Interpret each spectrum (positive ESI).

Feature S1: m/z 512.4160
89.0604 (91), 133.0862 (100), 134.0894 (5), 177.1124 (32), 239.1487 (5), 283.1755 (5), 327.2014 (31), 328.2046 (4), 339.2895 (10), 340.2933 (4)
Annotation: Likely formula C26H54O8 ([M+NH4]+, ion C26H58NO8+). Estimated probability 0.94. Eluted at 19.1 min.
Peak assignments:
- 327.2014 C14H31O8+
- 283.1755 C12H27O7+
- 239.1487 C10H23O6+
- 177.1124 C8H17O4+
- 133.0862 C6H13O3+
- 89.0604 C4H9O2+
Candidates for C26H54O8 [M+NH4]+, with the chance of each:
- Dodecylheptaglycol, CCCCCCCCCCCCOCCOCCOCCOCCOCCOCCOCCO, p=30%
- CCCCCCCCCCC(C)OCCOCCOCCOCCOCCOCCOCCO (in silico), p=5%
- other, p=65%

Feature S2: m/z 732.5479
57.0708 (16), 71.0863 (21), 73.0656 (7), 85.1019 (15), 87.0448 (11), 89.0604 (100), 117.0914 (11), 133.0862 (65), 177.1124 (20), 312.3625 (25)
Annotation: The ion is C36H78NO13+. Estimated probability 0.98. Eluted at 19.2 min.
Peak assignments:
- 312.3625 C21H46N+
- 177.1124 C8H17O4+
- 133.0862 C6H13O3+
- 117.0914 C6H13O2+
- 89.0604 C4H9O2+
- 87.0448 C4H7O2+
- 85.1019 C6H13+
- 73.0656 C4H9O+
- 71.0863 C5H11+
- 57.0708 C4H9+

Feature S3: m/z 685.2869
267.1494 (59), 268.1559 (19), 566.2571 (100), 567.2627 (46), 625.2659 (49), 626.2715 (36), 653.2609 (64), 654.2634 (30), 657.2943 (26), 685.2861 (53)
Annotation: Likely formula C37H40N4O9 ([M+H]+, ion C37H41N4O9+). Likely class: Tetrapyrroles and derivatives. Estimated probability 0.94. Eluted at 19.3 min.
Peak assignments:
- 685.2861 C37H41N4O9+ precursor
- 657.2943 C36H41N4O8+ (loss of CO)
- 653.2609 C36H37N4O8+ (loss of CH4O)
- 625.2659 C35H37N4O7+ (loss of C2H4O2)
- 566.2571 C35H36NO6+
- 268.1559 C14H22NO4+
- 267.1494 C17H19N2O+

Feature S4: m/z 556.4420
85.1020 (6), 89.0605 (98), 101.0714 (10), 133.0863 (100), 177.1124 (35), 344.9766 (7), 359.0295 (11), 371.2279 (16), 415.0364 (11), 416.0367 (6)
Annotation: Likely formula C28H58O9 ([M+NH4]+, ion C28H62NO9+). Estimated probability 0.93. Eluted at 19.4 min.
Peak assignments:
- 371.2279 C16H35O9+
- 177.1124 C8H17O4+
- 133.0863 C6H13O3+
- 89.0605 C4H9O2+
- 85.1020 C6H13+
Candidates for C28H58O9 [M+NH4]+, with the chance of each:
- Octaethylene glycol monododecyl ether, CCCCCCCCCCCCOCCOCCOCCOCCOCCOCCOCCOCCO, p=52%
- CCCCCCCCCCC(C)OCCOCCOCCOCCOCCOCCOCCOCCO (in silico), p=4%
- CCCCCCCCCC(CC)OCCOCCOCCOCCOCCOCCOCCOCCO (in silico), p=3%
- other, p=41%

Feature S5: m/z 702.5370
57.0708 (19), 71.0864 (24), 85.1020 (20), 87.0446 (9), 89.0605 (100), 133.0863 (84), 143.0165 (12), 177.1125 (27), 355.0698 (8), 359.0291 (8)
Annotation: Likely formula C35H72O12 ([M+NH4]+, ion C35H76NO12+). Estimated probability 0.93. Eluted at 19.9 min.
Peak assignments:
- 177.1125 C8H17O4+
- 133.0863 C6H13O3+
- 89.0605 C4H9O2+
- 87.0446 C4H7O2+
- 85.1020 C6H13+
- 71.0864 C5H11+
- 57.0708 C4H9+
Candidates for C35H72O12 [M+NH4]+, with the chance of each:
- CCCCCCCCCCCCCOCCOCCOCCOCCOCCOCCOCCOCCOCCOCCOCCO, p=30%
- CC(C)CCCCCCCCCCOCCOCCOCCOCCOCCOCCOCCOCCOCCOCCOCCO, p=8%
- other, p=62%

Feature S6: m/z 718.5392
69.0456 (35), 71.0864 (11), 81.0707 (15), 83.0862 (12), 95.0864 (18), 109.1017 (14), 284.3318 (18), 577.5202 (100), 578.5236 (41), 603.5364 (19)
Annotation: [M+H]+ of PE 34:1, C39H76NO8P (rule-based lipid annotation). Eluted at 20.1 min.
Peak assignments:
- 577.5202 C37H69O4+
- 284.3318 C19H42N+
- 109.1017 C8H13+
- 95.0864 C7H11+
- 83.0862 C6H11+
- 81.0707 C6H9+
- 71.0864 C5H11+

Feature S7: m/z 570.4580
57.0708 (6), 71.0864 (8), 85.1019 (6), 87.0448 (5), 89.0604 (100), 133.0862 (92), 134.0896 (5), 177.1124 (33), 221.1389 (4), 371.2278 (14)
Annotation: Likely formula C29H60O9 ([M+NH4]+, ion C29H64NO9+). Estimated probability 0.95. Eluted at 20.2 min.
Peak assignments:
- 371.2278 C16H35O9+
- 177.1124 C8H17O4+
- 133.0862 C6H13O3+
- 89.0604 C4H9O2+
- 87.0448 C4H7O2+
- 85.1019 C6H13+
- 71.0864 C5H11+
- 57.0708 C4H9+
Candidates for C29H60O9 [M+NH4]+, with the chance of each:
- CCCCCCCCCCCC(C)OCCOCCOCCOCCOCCOCCOCCOCCO, p=26%
- CCCCCCCCCCCCCOCCOCCOCCOCCOCCOCCOCCOCCO, p=14%
- CCCCCCCCCCC(CC)OCCOCCOCCOCCOCCOCCOCCOCCO (in silico), p=4%
- CCCCCCC(CCCCCC)OCCOCCOCCOCCOCCOCCOCCOCCO (in silico), p=3%
- other, p=53%

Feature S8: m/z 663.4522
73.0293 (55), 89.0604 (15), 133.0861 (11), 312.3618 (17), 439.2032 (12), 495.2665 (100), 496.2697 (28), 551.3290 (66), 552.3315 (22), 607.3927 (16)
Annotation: Likely formula C42H63O4P ([M+H]+, ion C42H64O4P+). Estimated probability 0.95. Eluted at 20.3 min.
Peak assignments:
- 607.3927 C38H56O4P+ (loss of C4H8)
- 551.3290 C34H48O4P+
- 495.2665 C30H40O4P+
- 439.2032 C26H32O4P+
Candidates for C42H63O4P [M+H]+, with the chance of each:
- Tris(2,4-di-tert-butylphenyl)phosphate, CC(C)(C)c1ccc(OP(=O)(Oc2ccc(C(C)(C)C)cc2C(C)(C)C)Oc2ccc(C(C)(C)C)cc2C(C)(C)C)c(C(C)(C)C)c1, p=19%
- tris(2,5-ditert-butylphenyl) phosphate, CC(C)(C)c1ccc(C(C)(C)C)c(OP(=O)(Oc2cc(C(C)(C)C)ccc2C(C)(C)C)Oc2cc(C(C)(C)C)ccc2C(C)(C)C)c1, p=4%
- tris(3,5-ditert-butylphenyl) phosphate, CC(C)(C)c1cc(OP(=O)(Oc2cc(C(C)(C)C)cc(C(C)(C)C)c2)Oc2cc(C(C)(C)C)cc(C(C)(C)C)c2)cc(C(C)(C)C)c1, p=4%
- tris(2,3-ditert-butylphenyl) phosphate, CC(C)(C)c1cccc(OP(=O)(Oc2cccc(C(C)(C)C)c2C(C)(C)C)Oc2cccc(C(C)(C)C)c2C(C)(C)C)c1C(C)(C)C, p=4%
- tris(3,4-ditert-butylphenyl) phosphate, CC(C)(C)c1ccc(OP(=O)(Oc2ccc(C(C)(C)C)c(C(C)(C)C)c2)Oc2ccc(C(C)(C)C)c(C(C)(C)C)c2)cc1C(C)(C)C, p=3%
- other, p=66%

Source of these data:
Source: Nostoc punctiforme
Acquired on: Q Exactive
Preparation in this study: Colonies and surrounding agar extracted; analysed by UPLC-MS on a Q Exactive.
Extract: colony and surrounding agar
Genotype: pks2 knockout
Strain: ATCC 29133 (PCC 73102)
Data set: Nostoc punctiforme ATCC 29133
Accession: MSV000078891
